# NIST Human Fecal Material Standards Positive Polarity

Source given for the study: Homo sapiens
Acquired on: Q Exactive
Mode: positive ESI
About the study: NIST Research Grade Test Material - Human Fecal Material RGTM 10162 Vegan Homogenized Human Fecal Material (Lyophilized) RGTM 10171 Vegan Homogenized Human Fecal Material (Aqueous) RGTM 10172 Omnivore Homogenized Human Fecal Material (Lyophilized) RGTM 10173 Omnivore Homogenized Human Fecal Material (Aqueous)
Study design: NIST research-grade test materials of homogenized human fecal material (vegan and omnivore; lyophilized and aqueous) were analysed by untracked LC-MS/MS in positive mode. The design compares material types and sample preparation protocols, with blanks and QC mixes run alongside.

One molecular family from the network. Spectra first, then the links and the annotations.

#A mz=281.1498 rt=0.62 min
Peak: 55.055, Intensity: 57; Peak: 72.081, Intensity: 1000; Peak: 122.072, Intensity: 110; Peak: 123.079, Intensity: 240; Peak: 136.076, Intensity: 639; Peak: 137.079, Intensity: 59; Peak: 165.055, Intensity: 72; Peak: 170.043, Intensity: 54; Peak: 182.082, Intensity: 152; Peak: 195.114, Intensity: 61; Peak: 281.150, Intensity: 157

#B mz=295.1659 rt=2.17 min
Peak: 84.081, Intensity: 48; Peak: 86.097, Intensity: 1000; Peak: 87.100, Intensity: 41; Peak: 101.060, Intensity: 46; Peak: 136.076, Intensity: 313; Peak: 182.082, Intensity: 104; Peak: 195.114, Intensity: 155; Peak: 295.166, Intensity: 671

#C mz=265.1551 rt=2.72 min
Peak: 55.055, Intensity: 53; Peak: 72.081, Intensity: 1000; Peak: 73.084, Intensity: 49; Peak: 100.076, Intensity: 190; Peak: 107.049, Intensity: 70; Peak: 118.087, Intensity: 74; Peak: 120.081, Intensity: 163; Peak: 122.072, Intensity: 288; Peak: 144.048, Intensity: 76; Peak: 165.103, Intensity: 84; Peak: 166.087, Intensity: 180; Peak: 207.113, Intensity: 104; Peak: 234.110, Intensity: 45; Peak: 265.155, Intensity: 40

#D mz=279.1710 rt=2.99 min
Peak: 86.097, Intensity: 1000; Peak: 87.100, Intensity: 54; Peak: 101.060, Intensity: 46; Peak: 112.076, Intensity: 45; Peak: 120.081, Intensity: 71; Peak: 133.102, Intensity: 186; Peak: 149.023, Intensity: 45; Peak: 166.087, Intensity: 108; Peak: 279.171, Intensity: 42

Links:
B vs A: delta m/z 14.016, +CH2
A vs C: delta m/z 15.995, +O
B vs D: delta m/z 15.995, +O

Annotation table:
A: Marker ions: 136.076 tyrosine immonium, 72.081 valine immonium. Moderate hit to Val-Tyr, CC(C)C(N)C(=O)NC(Cc1ccc(O)cc1)C(=O)O; C14H20N2O4 as [M+H]+. The formula is firmer than the structure. The spectrum does not separate it from Tyrosyl-Valine (CC(C)C(NC(=O)C(N)Cc1ccc(O)cc1)C(=O)O).
B: Fragments: 136.076 C8H10NO+, 86.097 C5H12N+. [M+H]+ of C15H22N2O4: H-Leu-Tyr-OH, CC(C)CC(N)C(=O)NC(Cc1ccc(O)cc1)C(=O)O, or an isomer much like it. Class: Carboxylic acids and derivatives.
C: Tentative: Valylphenylalanine (C14H20N2O3, [M+H]+), CC(C)C(N)C(O)=NC(Cc1ccccc1)C(=O)O, or a close isomer. Class: Organic acids and derivatives / Carboxylic acids and derivatives.
D: Ion C15H23N2O3+, likely [M+H]+ of C15H22N2O3; structure open. Class: Carboxylic acids and derivatives.
